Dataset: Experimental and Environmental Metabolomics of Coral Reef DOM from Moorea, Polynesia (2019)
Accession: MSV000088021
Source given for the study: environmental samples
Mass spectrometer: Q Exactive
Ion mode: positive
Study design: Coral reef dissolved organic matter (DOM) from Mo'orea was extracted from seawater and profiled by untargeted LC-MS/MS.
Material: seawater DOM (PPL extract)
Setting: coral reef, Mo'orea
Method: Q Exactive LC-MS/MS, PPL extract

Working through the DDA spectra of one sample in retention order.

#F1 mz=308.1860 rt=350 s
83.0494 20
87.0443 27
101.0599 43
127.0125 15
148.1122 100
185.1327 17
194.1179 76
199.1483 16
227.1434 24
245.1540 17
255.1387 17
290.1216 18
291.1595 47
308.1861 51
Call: Ion C17H26NO4+, likely [M+H]+ of C17H25NO4; structure open. Likely class: Carboxylic acids and derivatives. Confidence 0.95.
Peak assignments: 83.0494: C5H7O+; 87.0443: C4H7O2+; 101.0599: C5H9O2+; 148.1122: C10H14N+; 185.1327: C14H17+; 194.1179: C11H16NO2+; 199.1483: C15H19+; 227.1434: C16H19O+ (loss of CH7NO3); 245.1540: C16H21O2+ (loss of CH5NO2); 255.1387: C17H19O2+ (loss of 2 H2O + NH3); 291.1595: C17H23O4+ (loss of NH3); 308.1861: C17H26NO4+ (precursor)

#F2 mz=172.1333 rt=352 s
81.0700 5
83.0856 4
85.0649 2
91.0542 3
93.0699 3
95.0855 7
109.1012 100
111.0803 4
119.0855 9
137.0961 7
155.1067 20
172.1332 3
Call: Ion C9H18NO2+, likely [M+NH4]+ of C9H14O2; structure open. Confidence 0.83.
Peak assignments: 81.0700: C6H9+ (loss of C3H9NO2); 83.0856: C6H11+ (loss of C3H7NO2); 95.0855: C7H11+ (loss of C2H7NO2); 109.1012: C8H13+ (loss of CH5NO2); 111.0803: C7H11O+ (loss of C2H7NO); 119.0855: C9H11+ (loss of 2 H2O + NH3); 137.0961: C9H13O+ (loss of H2O + NH3); 155.1067: C9H15O2+ (loss of NH3); 172.1332: C9H18NO2+ (precursor)

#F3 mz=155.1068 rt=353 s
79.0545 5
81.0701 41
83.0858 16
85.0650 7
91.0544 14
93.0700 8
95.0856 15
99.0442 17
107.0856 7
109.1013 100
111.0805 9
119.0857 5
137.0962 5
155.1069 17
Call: Composition C9H15O2+; not identified further. Confidence 1.00.
Peak assignments: 79.0545: C6H7+ (loss of C3H8O2); 81.0701: C6H9+ (loss of C3H6O2); 83.0858: C6H11+ (loss of C3H4O2); 85.0650: C5H9O+ (loss of C4H6O); 91.0544: C7H7+ (loss of C2H8O2); 93.0700: C7H9+ (loss of C2H6O2); 95.0856: C7H11+ (loss of C2H4O2); 99.0442: C5H7O2+ (loss of C4H8); 107.0856: C8H11+ (loss of CH4O2); 109.1013: C8H13+ (loss of CH2O2); 111.0805: C7H11O+ (loss of C2H4O); 119.0857: C9H11+ (loss of 2 H2O); 137.0962: C9H13O+ (loss of H2O); 155.1069: C9H15O2+ (precursor)

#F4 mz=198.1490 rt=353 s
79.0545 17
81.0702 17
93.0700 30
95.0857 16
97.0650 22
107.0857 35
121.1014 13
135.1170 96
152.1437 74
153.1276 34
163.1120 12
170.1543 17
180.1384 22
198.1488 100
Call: Composition C11H20NO2+; not identified further. Confidence 1.00.
Peak assignments: 79.0545: C6H7+; 81.0702: C6H9+; 93.0700: C7H9+; 95.0857: C7H11+; 97.0650: C6H9O+; 107.0857: C8H11+ (loss of C3H9NO2); 121.1014: C9H13+ (loss of C2H7NO2); 135.1170: C10H15+ (loss of CH5NO2); 152.1437: C10H18N+ (loss of CH2O2); 153.1276: C10H17O+ (loss of CH3NO); 163.1120: C11H15O+ (loss of H2O + NH3); 170.1543: C10H20NO+ (loss of CO); 180.1384: C11H18NO+ (loss of H2O); 198.1488: C11H20NO2+ (precursor)

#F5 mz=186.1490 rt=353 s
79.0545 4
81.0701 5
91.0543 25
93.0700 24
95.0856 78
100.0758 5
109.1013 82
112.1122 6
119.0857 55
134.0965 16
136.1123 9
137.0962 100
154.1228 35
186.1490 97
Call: Composition C10H20NO2+; not identified further. Confidence 1.00.
Peak assignments: 79.0545: C6H7+; 81.0701: C6H9+; 91.0543: C7H7+ (loss of C3H13NO2); 93.0700: C7H9+ (loss of C3H11NO2); 95.0856: C7H11+ (loss of C3H9NO2); 100.0758: C5H10NO+ (loss of C5H10O); 109.1013: C8H13+ (loss of C2H7NO2); 112.1122: C7H14N+ (loss of C3H6O2); 119.0857: C9H11+ (loss of CH9NO2); 134.0965: C9H12N+ (loss of CH8O2); 136.1123: C9H14N+ (loss of CH6O2); 137.0962: C9H13O+ (loss of CH7NO); 154.1228: C9H16NO+ (loss of CH4O); 186.1490: C10H20NO2+ (precursor)
